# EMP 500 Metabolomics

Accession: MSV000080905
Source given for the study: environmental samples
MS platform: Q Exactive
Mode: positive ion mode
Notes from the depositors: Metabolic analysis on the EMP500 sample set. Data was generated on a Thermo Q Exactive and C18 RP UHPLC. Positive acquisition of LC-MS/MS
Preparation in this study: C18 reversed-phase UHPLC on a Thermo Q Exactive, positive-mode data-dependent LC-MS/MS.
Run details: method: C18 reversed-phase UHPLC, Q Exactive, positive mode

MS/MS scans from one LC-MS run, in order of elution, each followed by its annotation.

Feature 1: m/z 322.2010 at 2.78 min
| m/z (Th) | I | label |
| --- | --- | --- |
| 121.1012 | 1976 | C9H13+ |
| 124.0758 | 2095 | C7H10NO+ |
| 149.0962 | 9999 | C10H13O+ |
| 159.1168 | 2355 | C12H15+ |
| 162.1278 | 2035 | C11H16N+ |
| 177.1275 | 1941 | C12H17O+ |
| 244.1696 | 2519 | C16H22NO+ |
| 262.1797 | 2732 | C16H24NO2+ |
| 304.1906 | 1277 | C18H26NO3+ |
| 322.2025 | 2084 | C18H28NO4+ (precursor) |
Result: Likely formula C18H27NO4 ([M+H]+, ion C18H28NO4+).

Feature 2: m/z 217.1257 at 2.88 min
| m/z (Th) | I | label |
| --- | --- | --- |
| 67.0546 | 2079 | C5H7+ |
| 77.0057 | 5410 | C2H5OS+ |
| 83.0493 | 7846 | C5H7O+ |
| 95.0855 | 3176 | C7H11+ |
| 115.0211 | 3501 | C5H7OS+ |
| 129.0735 | 5483 | C7H13S+ |
| 147.0836 | 3723 | C7H15OS+ |
| 167.1431 | 9999 | C11H19O+ |
| 199.1161 | 2993 | C11H19OS+ |
| 217.1256 | 3681 | C11H21O2S+ (precursor) |
Result: Ion formula C11H21O2S+; adduct and structure open.

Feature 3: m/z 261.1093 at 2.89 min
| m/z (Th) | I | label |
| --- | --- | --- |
| 91.0542 | 723 | C7H7+ |
| 119.0855 | 786 | C9H11+ |
| 121.0648 | 2289 | C8H9O+ |
| 133.1012 | 521 | C10H13+ |
| 137.0961 | 2042 | C9H13O+ |
| 161.0961 | 394 | C11H13O+ |
| 179.1067 | 7133 | C11H15O2+ |
| 180.1100 | 459 |  |
| 201.0886 | 4765 | C11H14NaO2+ |
| 261.1094 | 9999 | C13H18NaO4+ (precursor) |
Result: Likely formula C13H18O4 ([M+Na]+, ion C13H18NaO4+).

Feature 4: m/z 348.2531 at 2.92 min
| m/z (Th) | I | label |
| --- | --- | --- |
| 81.0699 | 232 | C6H9+ |
| 119.0859 | 200 | C9H11+ |
| 124.1122 | 330 | C8H14N+ |
| 133.1012 | 577 | C10H13+ |
| 137.0964 | 186 | C9H13O+ |
| 138.1277 | 307 | C9H16N+ |
| 142.1227 | 3144 | C8H16NO+ |
| 161.1325 | 389 | C12H17+ |
| 207.1383 | 323 | C13H19O2+ |
| 348.2535 | 9999 | C21H34NO3+ (precursor) |
Result: Ion formula C21H34NO3+; adduct and structure open.

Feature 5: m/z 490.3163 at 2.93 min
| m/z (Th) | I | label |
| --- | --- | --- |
| 81.0701 | 245 |  |
| 82.0653 | 223 |  |
| 93.0701 | 432 | C7H9+ |
| 110.0965 | 9999 | C7H12N+ |
| 111.0998 | 225 |  |
| 150.1277 | 275 |  |
| 416.3164 | 731 | C26H42NO3+ |
| 472.3058 | 2425 | C28H42NO5+ |
| 473.3067 | 225 |  |
| 490.3163 | 7367 | C28H44NO6+ (precursor) |
Result: Ion formula C28H44NO6+; adduct and structure open.

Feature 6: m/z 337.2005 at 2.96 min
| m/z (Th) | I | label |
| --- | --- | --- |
| 97.0285 | 4157 | C5H5O2+ |
| 129.0543 | 901 | C6H9O3+ |
| 151.0755 | 3569 | C9H11O2+ |
| 175.1122 | 750 | C12H15O+ |
| 189.1274 | 1074 | C13H17O+ |
| 207.1381 | 1643 | C13H19O2+ |
| 235.1329 | 9521 | C14H19O3+ |
| 236.1367 | 928 |  |
| 305.1743 | 652 | C18H25O4+ |
| 337.2004 | 9999 | C19H29O5+ (precursor) |
Result: Likely formula C19H28O5 ([M+H]+, ion C19H29O5+).

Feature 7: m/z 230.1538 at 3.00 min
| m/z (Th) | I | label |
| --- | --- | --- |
| 93.0699 | 966 | C7H9+ |
| 119.0856 | 630 | C9H11+ |
| 133.0651 | 574 | C9H9O+ |
| 145.1012 | 2448 | C11H13+ |
| 147.1169 | 3830 | C11H15+ |
| 156.0939 | 679 |  |
| 171.1168 | 1074 | C13H15+ |
| 189.1274 | 9999 | C13H17O+ |
| 190.1310 | 676 |  |
| 230.1548 | 8774 | C15H20NO+ (precursor) |
Result: Ion formula C15H20NO+; adduct and structure open.

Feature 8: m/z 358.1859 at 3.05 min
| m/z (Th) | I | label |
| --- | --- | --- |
| 73.0651 | 1119 | C4H9O+ |
| 83.0494 | 951 | C5H7O+ |
| 83.0856 | 983 | C6H11+ |
| 107.0855 | 6816 | C8H11+ |
| 125.0961 | 9999 | C8H13O+ |
| 157.0498 | 2951 | C7H9O4+ |
| 173.0733 | 1107 |  |
| 179.1064 | 2531 | C11H15O2+ |
| 239.1276 | 6420 | C13H19O4+ |
| 281.1389 | 6513 | C15H21O5+ |
Result: Likely formula C17H24O7 ([M+NH4]+, ion C17H28NO7+).

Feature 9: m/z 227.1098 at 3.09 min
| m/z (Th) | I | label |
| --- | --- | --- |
| 73.0109 | 355 |  |
| 101.0056 | 8534 | C4H5OS+ |
| 107.0855 | 669 | C8H11+ |
| 109.1011 | 368 |  |
| 111.0804 | 583 | C7H11O+ |
| 125.0961 | 765 | C8H13O+ |
| 185.0995 | 9999 | C10H17OS+ |
| 186.1026 | 473 |  |
| 195.1013 | 332 |  |
| 227.1100 | 7011 | C12H19O2S+ (precursor) |
Result: Likely formula C12H18O2S ([M+H]+, ion C12H19O2S+).

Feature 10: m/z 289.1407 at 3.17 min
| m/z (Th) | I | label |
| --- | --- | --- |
| 83.0856 | 203 | C6H11+ |
| 90.9768 | 344 |  |
| 109.0649 | 370 | C7H9O+ |
| 109.1013 | 389 | C8H13+ |
| 111.0809 | 236 | C7H11O+ |
| 161.0973 | 215 |  |
| 229.1200 | 2258 | C13H18NaO2+ |
| 242.9076 | 224 |  |
| 271.1689 | 245 |  |
| 289.1413 | 9999 | C15H22NaO4+ (precursor) |
Result: Ion formula C15H22NaO4+; adduct and structure open.

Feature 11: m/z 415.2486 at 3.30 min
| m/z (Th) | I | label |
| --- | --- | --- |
| 79.0544 | 784 | C6H7+ |
| 83.0493 | 1972 | C5H7O+ |
| 93.0700 | 1103 | C7H9+ |
| 125.0597 | 1158 | C7H9O2+ |
| 145.1015 | 702 | C11H13+ |
| 163.1118 | 9999 | C11H15O+ |
| 167.0703 | 2912 | C9H11O3+ |
| 167.1432 | 2307 | C11H19O+ |
| 205.1222 | 1603 | C13H17O2+ |
| 223.1329 | 3977 | C13H19O3+ |
Result: Ion formula C25H35O5+; adduct and structure open.

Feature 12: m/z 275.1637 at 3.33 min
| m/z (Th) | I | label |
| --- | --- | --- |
| 83.0492 | 727 | C5H7O+ |
| 95.0491 | 393 |  |
| 107.0855 | 290 |  |
| 145.1012 | 392 |  |
| 159.0805 | 788 | C11H11O+ |
| 167.1431 | 2159 | C11H19O+ |
| 197.1324 | 1011 | C15H17+ |
| 215.1432 | 9999 | C15H19O+ |
| 216.1465 | 760 |  |
| 275.1641 | 418 | C17H23O3+ (precursor) |
Result: Ion formula C17H23O3+; adduct and structure open.

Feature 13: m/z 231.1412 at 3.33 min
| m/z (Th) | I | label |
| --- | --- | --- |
| 67.0545 | 1130 | C5H7+ |
| 79.0544 | 820 | C6H7+ |
| 81.0700 | 1245 | C6H9+ |
| 83.0492 | 9999 | C5H7O+ |
| 93.0699 | 1174 | C7H9+ |
| 97.0648 | 1250 | C6H9O+ |
| 107.0855 | 954 | C8H11+ |
| 123.1168 | 1224 | C9H15+ |
| 149.1324 | 767 | C11H17+ |
| 167.1430 | 8066 | C11H19O+ |
Result: Likely formula C12H22O2S ([M+H]+, ion C12H23O2S+).

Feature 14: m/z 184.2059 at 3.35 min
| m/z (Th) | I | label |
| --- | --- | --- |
| 55.0547 | 5927 | C4H7+ |
| 57.0704 | 1515 | C4H9+ |
| 69.0338 | 1642 |  |
| 69.0702 | 9999 | C5H9+ |
| 83.0856 | 7465 | C6H11+ |
| 84.9598 | 3364 |  |
| 97.1012 | 6742 | C7H13+ |
| 111.1168 | 2169 | C8H15+ |
| 117.9797 | 1222 |  |
| 184.2060 | 2191 | C12H26N+ (precursor) |
Result: Ion formula C12H26N+; adduct and structure open.

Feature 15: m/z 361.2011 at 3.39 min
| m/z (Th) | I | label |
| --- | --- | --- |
| 72.0811 | 840 |  |
| 99.0440 | 507 | C5H7O2+ |
| 127.0390 | 9999 | C6H7O3+ |
| 140.1432 | 682 |  |
| 159.1165 | 756 | C12H15+ |
| 269.1524 | 1081 | C18H21O2+ |
| 273.1116 | 687 | C16H17O4+ |
| 311.1629 | 557 | C20H23O3+ |
| 329.1753 | 1908 | C20H25O4+ |
| 361.2007 | 5888 | C21H29O5+ (precursor) |
Result: Ion formula C21H29O5+; adduct and structure open.

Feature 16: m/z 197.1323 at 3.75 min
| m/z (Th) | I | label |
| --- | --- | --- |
| 57.0703 | 452 | C4H9+ |
| 119.0858 | 460 | C9H11+ |
| 155.0856 | 840 | C12H11+ |
| 155.9743 | 419 |  |
| 156.0937 | 731 | C12H12+• |
| 167.0856 | 951 | C13H11+ |
| 169.1011 | 1617 | C13H13+ |
| 179.1062 | 416 |  |
| 182.1090 | 4333 | C14H14+• |
| 197.1325 | 9999 | C15H17+ (precursor) |
Result: Ion formula C15H17+; adduct and structure open.

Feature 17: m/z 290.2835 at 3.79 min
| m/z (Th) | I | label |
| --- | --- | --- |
| 69.0702 | 6181 | C5H9+ |
| 95.0857 | 324 | C7H11+ |
| 98.0964 | 5297 | C6H12N+ |
| 109.1015 | 1050 | C8H13+ |
| 121.1009 | 305 | C9H13+ |
| 135.1174 | 356 | C10H15+ |
| 149.1326 | 337 | C11H17+ |
| 205.1957 | 297 | C15H25+ |
| 245.1527 | 373 |  |
| 290.2844 | 9999 | C20H36N+ (precursor) |
Result: Ion formula C20H36N+; adduct and structure open.

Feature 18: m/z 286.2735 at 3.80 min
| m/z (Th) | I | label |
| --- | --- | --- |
| 57.0703 | 684 | C4H9+ |
| 71.0859 | 565 | C5H11+ |
| 81.0701 | 286 | C6H9+ |
| 85.1011 | 368 | C6H13+ |
| 86.0602 | 786 | C4H8NO+ |
| 95.0853 | 404 | C7H11+ |
| 100.0755 | 1520 | C5H10NO+ |
| 268.2631 | 9999 | C17H34NO+ |
| 269.2669 | 970 |  |
| 286.2738 | 2859 | C17H36NO2+ (precursor) |
Result: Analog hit: 3-hydroxyoctadecanoyl amylamine | CCCCCCCCCCCCCCCC(O)CC(=O)NCCCCC | [M+H]+ | delta -84.0939 | -C6H12. 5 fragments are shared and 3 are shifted. Likely C17H35NO2, observed as [M+H]+. The scaffold is a hypothesis.

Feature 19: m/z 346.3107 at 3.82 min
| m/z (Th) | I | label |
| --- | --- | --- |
| 81.0703 | 532 | C6H9+ |
| 97.1015 | 423 | C7H13+ |
| 119.0862 | 463 | C9H11+ |
| 149.0964 | 534 | C10H13O+ |
| 167.1441 | 450 |  |
| 264.2324 | 1088 | C17H30NO+ |
| 266.2479 | 613 | C17H32NO+ |
| 287.1652 | 447 |  |
| 328.3010 | 577 | C23H38N+ |
| 346.3106 | 9999 | C23H40NO+ (precursor) |
Result: Formula only (level 4): C23H39NO, [M+H]+.

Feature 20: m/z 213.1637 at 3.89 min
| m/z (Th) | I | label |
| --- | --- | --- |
| 55.0548 | 2572 | C4H7+ |
| 69.0702 | 4765 | C5H9+ |
| 83.0857 | 3704 | C6H11+ |
| 97.1011 | 2688 | C7H13+ |
| 105.0699 | 5905 | C8H9+ |
| 119.0855 | 7567 | C9H11+ |
| 149.9403 | 3272 |  |
| 157.1013 | 9999 | C12H13+ |
| 171.1168 | 7283 | C13H15+ |
| 213.1628 | 4737 | C16H21+ (precursor) |
Result: Ion formula C16H21+; adduct and structure open.

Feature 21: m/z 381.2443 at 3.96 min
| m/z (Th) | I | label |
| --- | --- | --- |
| 93.0699 | 3740 | C7H9+ |
| 95.0491 | 5541 | C6H7O+ |
| 105.0700 | 3261 | C8H9+ |
| 107.0856 | 3408 | C8H11+ |
| 119.0855 | 3281 | C9H11+ |
| 131.0854 | 3452 | C10H11+ |
| 151.0753 | 7416 | C9H11O2+ |
| 181.1223 | 3615 | C11H17O2+ |
| 201.1277 | 5551 | C14H17O+ |
| 381.2446 | 9999 | C25H33O3+ (precursor) |
Result: Ion formula C25H33O3+; adduct and structure open.

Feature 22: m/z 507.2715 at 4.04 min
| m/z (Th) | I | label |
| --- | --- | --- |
| 67.0546 | 2903 | C5H7+ |
| 79.0544 | 1949 | C6H7+ |
| 81.0701 | 3662 | C6H9+ |
| 93.0700 | 2846 | C7H9+ |
| 95.0855 | 4038 | C7H11+ |
| 98.9842 | 2566 | H4O4P+ |
| 107.0854 | 1931 | C8H11+ |
| 109.1011 | 1820 | C8H13+ |
| 155.0103 | 3022 | C3H8O5P+ |
| 335.2578 | 9999 | C21H35O3+ |
Result: [M+H]+ of LPG 18:3, C24H43O9P.

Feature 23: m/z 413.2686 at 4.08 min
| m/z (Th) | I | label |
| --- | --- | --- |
| 95.0491 | 3857 | C6H7O+ |
| 123.0804 | 5937 | C8H11O+ |
| 145.1012 | 6425 | C11H13+ |
| 151.0755 | 9169 | C9H11O2+ |
| 189.1268 | 3742 | C13H17O+ |
| 205.1224 | 8603 | C13H17O2+ |
| 207.1381 | 9999 | C13H19O2+ |
| 215.1102 | 7133 |  |
| 381.2430 | 4892 | C25H33O3+ |
| 413.2708 | 4748 | C26H37O4+ (precursor) |
Result: Ion formula C26H37O4+; adduct and structure open.

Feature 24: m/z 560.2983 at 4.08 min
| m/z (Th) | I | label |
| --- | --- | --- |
| 67.0546 | 2866 | C5H7+ |
| 79.0544 | 2092 | C6H7+ |
| 81.0700 | 3100 | C6H9+ |
| 91.0544 | 2524 | C7H7+ |
| 93.0699 | 3081 | C7H9+ |
| 95.0855 | 2060 | C7H11+ |
| 102.0550 | 5410 | C4H8NO2+ |
| 119.0856 | 2364 | C9H11+ |
| 133.1012 | 2009 | C10H13+ |
| 361.2733 | 9999 | C23H37O3+ |
Result: Likely formula C27H46NO9P ([M+H]+, ion C27H47NO9P+). Likely class: Glycerophospholipids.

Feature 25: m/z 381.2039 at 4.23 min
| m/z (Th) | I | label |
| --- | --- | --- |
| 67.0547 | 943 | C5H7+ |
| 79.0546 | 906 | C6H7+ |
| 81.0701 | 1217 | C6H9+ |
| 83.0493 | 970 | C5H7O+ |
| 93.0701 | 1820 | C7H9+ |
| 119.0859 | 968 | C9H11+ |
| 167.1432 | 1256 | C11H19O+ |
| 281.1892 | 1136 |  |
| 321.1815 | 2095 | C20H26NaO2+ |
| 381.2038 | 9999 | C22H30NaO4+ (precursor) |
Result: Likely formula C22H30O4 ([M+Na]+, ion C22H30NaO4+).

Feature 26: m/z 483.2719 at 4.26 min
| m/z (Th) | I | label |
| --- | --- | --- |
| 55.0548 | 752 | C4H7+ |
| 57.0340 | 616 | C3H5O+ |
| 57.0704 | 1143 | C4H9+ |
| 69.0702 | 1944 | C5H9+ |
| 71.0859 | 640 | C5H11+ |
| 83.0857 | 2170 | C6H11+ |
| 97.1013 | 1826 | C7H13+ |
| 111.1170 | 677 | C8H15+ |
| 311.2576 | 9999 | C19H35O3+ |
| 312.2609 | 787 |  |
Result: Likely formula C22H43O9P ([M+H]+, ion C22H44O9P+). Likely class: Glycerophospholipids.

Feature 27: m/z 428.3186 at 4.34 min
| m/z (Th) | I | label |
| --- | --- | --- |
| 79.0545 | 5458 | C6H7+ |
| 81.0700 | 2680 | C6H9+ |
| 83.0493 | 4294 | C5H7O+ |
| 93.0699 | 9311 | C7H9+ |
| 107.0856 | 6596 | C8H11+ |
| 121.1012 | 2578 | C9H13+ |
| 127.0577 | 4777 | C7H11S+ |
| 149.1327 | 5571 | C11H17+ |
| 167.1432 | 9999 | C11H19O+ |
| 181.1046 | 3928 | C11H17S+ |
Result: Best ion formula, uncertain: C24H46NO3S+.

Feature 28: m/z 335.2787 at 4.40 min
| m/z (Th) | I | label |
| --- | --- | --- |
| 57.0704 | 2241 | C4H9+ |
| 71.0858 | 2318 | C5H11+ |
| 81.0701 | 878 | C6H9+ |
| 85.1013 | 2203 | C6H13+ |
| 89.0598 | 9999 |  |
| 117.0703 | 973 | C9H9+ |
| 131.0860 | 994 | C10H11+ |
| 133.0860 | 2905 |  |
| 173.1328 | 784 | C13H17+ |
| 195.1227 | 2014 | C8H19O5+ |
Result: Likely formula C18H38O5 ([M+H]+, ion C18H39O5+). Likely class: Organooxygen compounds.
Chance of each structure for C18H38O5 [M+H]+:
2-[2-[2-(2-decoxyethoxy)ethoxy]ethoxy]ethanol, CCCCCCCCCCOCCOCCOCCOCCO: 41%
other: 59%

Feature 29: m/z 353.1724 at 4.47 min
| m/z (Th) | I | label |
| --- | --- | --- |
| 69.0703 | 953 | C5H9+ |
| 76.0746 | 641 |  |
| 80.9484 | 1112 |  |
| 81.0700 | 1313 | C6H9+ |
| 83.0856 | 704 | C6H11+ |
| 95.0850 | 709 | C7H11+ |
| 101.9865 | 658 |  |
| 230.1400 | 1065 |  |
| 293.1500 | 5834 | C18H22NaO2+ |
| 353.1744 | 9999 | C20H26NaO4+ (precursor) |
Result: Ion formula C20H26NaO4+; adduct and structure open.

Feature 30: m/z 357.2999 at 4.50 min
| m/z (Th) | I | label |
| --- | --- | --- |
| 69.0702 | 7187 | C5H9+ |
| 81.0700 | 7509 | C6H9+ |
| 83.0857 | 7177 | C6H11+ |
| 95.0855 | 9999 | C7H11+ |
| 97.1011 | 6093 | C7H13+ |
| 121.1012 | 9896 | C9H13+ |
| 135.1169 | 8852 | C10H15+ |
| 247.2420 | 8798 | C18H31+ |
| 265.2518 | 7197 | C18H33O+ |
| 339.2897 | 7509 | C21H39O3+ |
Result: Ion formula C21H41O4+; adduct and structure open. Likely class: Glycerolipids.

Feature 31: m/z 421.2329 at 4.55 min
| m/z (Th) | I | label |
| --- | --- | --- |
| 80.9480 | 340 |  |
| 146.9818 | 3093 | C2H5NaO4P+ |
| 167.1433 | 345 | C11H19O+ |
| 203.0451 | 287 | C6H13NaO4P+ |
| 205.1199 | 1936 |  |
| 221.0560 | 1158 | C6H15NaO5P+ |
| 239.1073 | 281 |  |
| 255.1017 | 620 |  |
| 321.1432 | 2329 | C12H27NaO6P+ |
| 421.2336 | 9999 | C18H39NaO7P+ (precursor) |
Result: [M+Na]+ of C18H39O7P: Tri(butoxyethyl)phosphate, CCCCOCCOP(=O)(OCCOCCCC)OCCOCCCC, or an isomer much like it. Likely class: Organic phosphoric acids and derivatives.
Chance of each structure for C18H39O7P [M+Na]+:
Tri(butoxyethyl)phosphate, CCCCOCCOP(=O)(OCCOCCCC)OCCOCCCC: 53%
other: 47%

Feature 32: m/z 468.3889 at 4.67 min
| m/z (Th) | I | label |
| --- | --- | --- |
| 57.0703 | 4189 | C4H9+ |
| 71.0858 | 4035 | C5H11+ |
| 85.1012 | 3020 | C6H13+ |
| 89.0597 | 9999 |  |
| 99.1168 | 689 | C7H15+ |
| 133.0859 | 5688 |  |
| 177.1122 | 1942 |  |
| 237.0921 | 526 |  |
| 283.1746 | 2217 | C12H27O7+ |
| 451.3619 | 2448 | C24H51O7+ |
Result: Likely formula C24H50O7 ([M+NH4]+, ion C24H54NO7+). Likely class: Organooxygen compounds.
Chance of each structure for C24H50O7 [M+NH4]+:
Hexaethylene glycol monododecyl ether, CCCCCCCCCCCCOCCOCCOCCOCCOCCOCCO: 56%
other: 44%

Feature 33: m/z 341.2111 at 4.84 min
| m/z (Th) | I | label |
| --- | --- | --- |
| 95.0855 | 2484 | C7H11+ |
| 119.0856 | 1656 | C9H11+ |
| 133.1012 | 1706 | C10H13+ |
| 145.1012 | 2152 | C11H13+ |
| 151.0754 | 9999 | C9H11O2+ |
| 171.1174 | 1771 | C13H15+ |
| 189.0913 | 1861 | C12H13O2+ |
| 191.1068 | 2824 | C12H15O2+ |
| 283.1694 | 1531 |  |
| 341.2114 | 2082 | C22H29O3+ (precursor) |
Result: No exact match. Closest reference: 17alpha-Ethinylestradiol-3-methylether, C#CC1(O)CCC2C3CCc4cc(OC)ccc4C3CCC21C ([M+H]+ 311.2006), shifted by +30.0106 (+CH2O). (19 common, 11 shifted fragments) That gives C22H28O3 ([M+H]+). The link is tentative.

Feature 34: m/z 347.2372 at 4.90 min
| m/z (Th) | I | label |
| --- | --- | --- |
| 93.0699 | 5258 | C7H9+ |
| 105.0699 | 5766 | C8H9+ |
| 119.0856 | 5825 | C9H11+ |
| 121.1012 | 4533 | C9H13+ |
| 131.0853 | 4482 | C10H11+ |
| 145.1009 | 4431 | C11H13+ |
| 157.1014 | 5507 | C12H13+ |
| 173.1323 | 5497 | C13H17+ |
| 183.1169 | 9999 | C14H15+ |
| 198.1403 | 5478 | C15H18+• |
Result: Best ion formula, uncertain: C25H31O+.

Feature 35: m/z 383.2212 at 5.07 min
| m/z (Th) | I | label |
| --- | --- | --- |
| 80.9480 | 2342 |  |
| 93.0699 | 2563 | C7H9+ |
| 95.0494 | 3281 | C6H7O+ |
| 95.0852 | 799 | C7H11+ |
| 107.0857 | 803 | C8H11+ |
| 121.1011 | 4226 | C9H13+ |
| 145.1008 | 2602 | C11H13+ |
| 149.0962 | 9999 | C10H13O+ |
| 159.0806 | 1594 | C11H11O+ |
| 173.0960 | 2610 | C12H13O+ |
Result: Ion formula C24H31O4+; adduct and structure open.

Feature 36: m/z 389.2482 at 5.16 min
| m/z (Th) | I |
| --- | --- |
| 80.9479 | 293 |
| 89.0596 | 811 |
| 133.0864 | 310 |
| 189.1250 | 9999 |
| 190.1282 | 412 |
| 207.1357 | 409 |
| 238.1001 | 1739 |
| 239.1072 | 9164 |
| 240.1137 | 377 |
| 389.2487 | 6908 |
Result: No confident match or formula.

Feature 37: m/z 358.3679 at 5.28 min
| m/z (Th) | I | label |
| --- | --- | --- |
| 60.0448 | 9999 | C2H6NO+ |
| 81.0700 | 1575 | C6H9+ |
| 83.0856 | 871 | C6H11+ |
| 95.0855 | 1770 | C7H11+ |
| 109.1012 | 947 | C8H13+ |
| 310.3461 | 1598 | C21H44N+ |
| 322.3464 | 1268 | C22H44N+ |
| 340.3575 | 8412 | C22H46NO+ |
| 341.3607 | 927 |  |
| 358.3680 | 3064 | C22H48NO2+ (precursor) |
Result: Likely formula C22H47NO2 ([M+H]+, ion C22H48NO2+).

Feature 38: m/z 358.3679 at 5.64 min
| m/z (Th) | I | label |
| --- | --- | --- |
| 60.0448 | 9999 | C2H6NO+ |
| 67.0546 | 1020 | C5H7+ |
| 81.0700 | 1681 | C6H9+ |
| 95.0855 | 2325 | C7H11+ |
| 109.1013 | 1020 | C8H13+ |
| 184.8889 | 1366 |  |
| 310.3465 | 1719 | C21H44N+ |
| 322.3470 | 1063 | C22H44N+ |
| 340.3576 | 7079 | C22H46NO+ |
| 358.3683 | 3178 | C22H48NO2+ (precursor) |
Result: Likely formula C22H47NO2 ([M+H]+, ion C22H48NO2+).
